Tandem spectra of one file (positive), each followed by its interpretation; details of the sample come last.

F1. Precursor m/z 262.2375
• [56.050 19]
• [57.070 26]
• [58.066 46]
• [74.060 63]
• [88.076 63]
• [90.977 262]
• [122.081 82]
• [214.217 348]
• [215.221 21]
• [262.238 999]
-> Peaks explained: 214.217 C13H28NO+, 122.081 C4H12NO3+, 88.076 C4H10NO+, 74.060 C3H8NO+, 58.066 C3H8N+, 57.070 C4H9+. Ion formula C14H32NO3+; adduct and structure open. Class: Organonitrogen compounds. It comes off at 4.4 min.
Structure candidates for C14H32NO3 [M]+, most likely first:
- CCCCCCCCCC[N+](O)(CCO)CCO (in silico), p=0.15
- other, p=0.85

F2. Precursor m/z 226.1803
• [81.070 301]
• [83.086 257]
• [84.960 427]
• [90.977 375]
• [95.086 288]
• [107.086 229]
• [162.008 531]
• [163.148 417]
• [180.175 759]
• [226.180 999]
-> Fragments: 180.175 C12H22N+, 163.148 C12H19+, 81.070 C6H9+. Ion formula C13H24NO2+; adduct and structure open. It comes off at 4.3 min.

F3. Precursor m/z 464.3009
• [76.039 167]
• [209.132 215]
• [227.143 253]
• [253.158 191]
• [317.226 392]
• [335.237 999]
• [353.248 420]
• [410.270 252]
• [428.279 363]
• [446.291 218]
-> Fragment formulas: 353.248 C24H33O2+, 335.237 C24H31O+. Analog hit: glycocholic acid | CC(CCC(=O)NCC(=O)O)C1CCC2C3C(O)CC4CC(O)CCC4(C)C3CC(O)C12C | [M+H]+ | delta -2.0157 | -H2. Ion C26H42NO6+, neutral C26H41NO6. The scaffold is a hypothesis. It comes off at 4.2 min.

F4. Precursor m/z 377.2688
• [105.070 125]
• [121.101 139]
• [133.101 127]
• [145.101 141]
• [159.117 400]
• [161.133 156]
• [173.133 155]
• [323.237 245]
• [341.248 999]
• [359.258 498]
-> Assigned ions: 359.258 C23H35O3+, 341.248 C23H33O2+, 159.117 C12H15+. Ion formula C23H37O4+; adduct and structure open. Class: Steroids and steroid derivatives. It comes off at 4.3 min.

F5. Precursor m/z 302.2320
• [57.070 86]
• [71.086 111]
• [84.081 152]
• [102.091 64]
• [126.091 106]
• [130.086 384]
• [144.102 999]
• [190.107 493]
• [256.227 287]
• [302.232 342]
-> Fragments: 256.227 C15H30NO2+, 190.107 C8H16NO4+, 144.102 C7H14NO2+, 130.086 C6H12NO2+, 84.081 C5H10N+, 71.086 C5H11+. Likely formula C16H31NO4 ([M+H]+, ion C16H32NO4+). Class: Carboxylic acids and derivatives. It comes off at 4.4 min.

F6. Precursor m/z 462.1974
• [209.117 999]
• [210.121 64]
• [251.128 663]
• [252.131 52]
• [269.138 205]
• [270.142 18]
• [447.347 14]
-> Fragments: 269.138 C14H21O5+, 251.128 C14H19O4+, 209.117 C12H17O3+. Likely formula C20H28O11 ([M+NH4]+, ion C20H32NO11+). It comes off at 4.5 min.

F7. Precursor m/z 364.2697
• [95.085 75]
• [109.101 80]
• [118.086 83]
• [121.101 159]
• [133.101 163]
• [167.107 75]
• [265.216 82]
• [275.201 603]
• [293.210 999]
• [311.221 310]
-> Peaks explained: 311.221 C18H31O4+, 293.210 C18H29O3+, 275.201 C18H27O2+, 133.101 C10H13+. Likely formula C18H34O6 ([M+NH4]+, ion C18H38NO6+). Class: Fatty Acyls. It comes off at 4.3 min.
Structure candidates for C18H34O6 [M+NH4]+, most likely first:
- Phloionic acid, O=C(O)CCCCCCCC(O)C(O)CCCCCCCC(=O)O, p=0.46
- other, p=0.54

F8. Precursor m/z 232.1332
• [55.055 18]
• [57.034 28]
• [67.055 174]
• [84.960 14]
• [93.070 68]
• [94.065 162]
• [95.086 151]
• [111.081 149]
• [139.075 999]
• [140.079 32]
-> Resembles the [M+H]+ spectrum of Methfuroxam (Cc1oc(C)c(C(=O)Nc2ccccc2)c1C, m/z 230.1176); the precursor differs by +H2. Formula C14H17NO2, [M+H]+. Most simply two more hydrogens (a reduced form), position undetermined. The link is tentative. It comes off at 4.2 min.

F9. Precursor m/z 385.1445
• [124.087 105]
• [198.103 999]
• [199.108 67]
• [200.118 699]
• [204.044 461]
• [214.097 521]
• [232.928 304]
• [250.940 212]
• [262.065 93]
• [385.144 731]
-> Fragments: 262.065 C12H12N3O2S+, 214.097 C12H12N3O+, 200.118 C12H14N3+, 124.087 C6H10N3+. Likely formula C18H20N6O2S ([M+H]+, ion C18H21N6O2S+). Class: Benzene and substituted derivatives. It comes off at 4.2 min.
Structure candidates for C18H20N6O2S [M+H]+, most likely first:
- Cc1cc(C)nc(Nc2ccc(S(=O)(=O)Nc3nc(C)cc(C)n3)cc2)n1 (in silico), p=0.23
- other, p=0.77

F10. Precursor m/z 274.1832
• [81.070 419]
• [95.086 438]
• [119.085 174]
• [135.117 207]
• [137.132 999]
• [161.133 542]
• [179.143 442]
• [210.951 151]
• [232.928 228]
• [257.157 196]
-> Fragment formulas: 161.133 C12H17+, 137.132 C10H17+. Ion formula C14H28NO2S+; adduct and structure open. It comes off at 4.6 min.

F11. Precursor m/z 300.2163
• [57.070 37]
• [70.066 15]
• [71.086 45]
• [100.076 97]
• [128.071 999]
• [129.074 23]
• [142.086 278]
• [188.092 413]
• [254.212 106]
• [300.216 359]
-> Fragment formulas: 188.092 C8H14NO4+, 142.086 C7H12NO2+, 128.071 C6H10NO2+. Likely formula C16H29NO4 ([M+H]+, ion C16H30NO4+). Class: Carboxylic acids and derivatives. It comes off at 4.2 min.
Structure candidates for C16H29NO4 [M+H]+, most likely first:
- 4-(2-ethylhexoxy)-4-oxo-2-pyrrolidin-1-ylbutanoic acid, CCCCC(CC)COC(=O)CC(C(=O)O)N1CCCC1, p=0.22
- CCCCC(CC)COC(=O)CCN1CCCC1C(=O)O (in silico), p=0.08
- other, p=0.70

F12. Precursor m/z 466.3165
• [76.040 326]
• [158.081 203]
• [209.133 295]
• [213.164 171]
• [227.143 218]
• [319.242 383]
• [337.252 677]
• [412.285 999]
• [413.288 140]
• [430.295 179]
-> Main product ions: 412.285 C26H38NO3+, 337.252 C24H33O+, 319.242 C24H31+, 227.143 C16H19O+, 209.133 C16H17+, 76.040 C2H6NO2+. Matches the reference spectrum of glycocholic acid. Formula C26H43NO6, ion [M+H]+, structure C12CC(O)CCC1(C)C1CC(O)C3(C)C(C(C)CCC(=O)NCC(=O)O)CCC3C1C(O)C2. (Lipids and lipid-like molecules > Steroids and steroid derivatives). It comes off at 4.5 min.

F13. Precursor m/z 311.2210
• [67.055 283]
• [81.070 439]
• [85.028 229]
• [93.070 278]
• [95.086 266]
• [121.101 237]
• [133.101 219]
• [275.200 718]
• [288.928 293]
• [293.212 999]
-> Ion formula C18H31O4+; adduct and structure open. It comes off at 4.3 min.

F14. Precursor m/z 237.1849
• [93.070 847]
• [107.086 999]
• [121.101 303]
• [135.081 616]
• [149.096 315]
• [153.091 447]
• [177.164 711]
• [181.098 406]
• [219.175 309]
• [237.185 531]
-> Fragment formulas: 177.164 C13H21+, 107.086 C8H11+, 93.070 C7H9+. Ion formula C15H25O2+; adduct and structure open. It comes off at 4.4 min.

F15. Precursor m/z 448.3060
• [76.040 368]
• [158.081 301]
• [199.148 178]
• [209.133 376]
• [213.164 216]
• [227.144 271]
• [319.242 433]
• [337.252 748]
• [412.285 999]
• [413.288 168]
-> [M+H-H2O]+ of glycocholic acid (C26H43NO6); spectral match. CC(CCC(=O)NCC(=O)O)C1CCC2C3C(O)CC4CC(O)CCC4(C)C3CC(O)C12C. Compound class: Lipids and lipid-like molecules > Steroids and steroid derivatives. It comes off at 4.5 min.

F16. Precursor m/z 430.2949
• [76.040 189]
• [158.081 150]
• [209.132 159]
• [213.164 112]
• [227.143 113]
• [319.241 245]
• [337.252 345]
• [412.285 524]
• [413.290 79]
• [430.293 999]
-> Main product ions: 412.285 C26H38NO3+, 337.252 C24H33O+. Ion formula C26H40NO4+; adduct and structure open. Class: Steroids and steroid derivatives. It comes off at 4.5 min.

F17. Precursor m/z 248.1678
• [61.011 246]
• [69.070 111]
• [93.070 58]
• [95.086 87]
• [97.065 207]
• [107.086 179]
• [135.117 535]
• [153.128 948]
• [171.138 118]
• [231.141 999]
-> Fragments: 231.141 C12H23O2S+, 153.128 C10H17O+, 135.117 C10H15+, 107.086 C8H11+, 97.065 C6H9O+, 61.011 C2H5S+. Ion formula C12H26NO2S+; adduct and structure open. It comes off at 4.1 min.

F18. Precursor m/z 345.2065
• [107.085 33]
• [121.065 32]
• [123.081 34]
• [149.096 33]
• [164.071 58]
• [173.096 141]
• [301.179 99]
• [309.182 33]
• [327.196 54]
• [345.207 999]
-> Fragment formulas: 327.196 C21H27O3+, 301.179 C19H25O3+, 173.096 C12H13O+. Ion formula C21H29O4+; adduct and structure open. Class: Steroids and steroid derivatives. It comes off at 4.2 min.
Structure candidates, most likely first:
- Hydrocortisone, CC12CCC(=O)C=C1CCC1C2C(O)CC2(C)C1CCC2(O)C(=O)CO as [M+H-H2O]+, p=0.23
- Deprodone, CC(=O)C1(O)CCC2C3CCC4=CC(=O)C=CC4(C)C3C(O)CC21C as [M+H]+, p=0.15
- CC(=O)C1CCC2C3CC(O)C4=CC(=O)CCC4(C)C3C(=O)CC12C as [M+H]+, p=0.10
- other, p=0.52

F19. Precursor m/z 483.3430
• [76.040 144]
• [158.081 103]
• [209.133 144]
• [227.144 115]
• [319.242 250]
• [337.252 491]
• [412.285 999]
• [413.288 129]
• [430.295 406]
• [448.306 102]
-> Peaks explained: 430.295 C26H40NO4+, 412.285 C26H38NO3+, 337.252 C24H33O+, 319.242 C24H31+. [M+NH4]+, C26H43NO6, CC(CCC(=O)NCC(=O)O)C1CCC2C3C(O)CC4CC(O)CCC4(C)C3CC(O)C12C, glycocholic acid [level 2]. Belongs to Lipids and lipid-like molecules / Steroids and steroid derivatives. It comes off at 4.5 min.

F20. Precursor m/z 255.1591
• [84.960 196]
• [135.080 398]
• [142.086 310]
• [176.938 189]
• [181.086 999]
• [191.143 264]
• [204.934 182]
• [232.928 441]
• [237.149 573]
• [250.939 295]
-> Peaks explained: 237.149 C14H21O3+, 191.143 C13H19O+, 181.086 C10H13O3+, 135.080 C9H11O+. Likely formula C14H22O4 ([M+H]+, ion C14H23O4+). It comes off at 4.4 min.
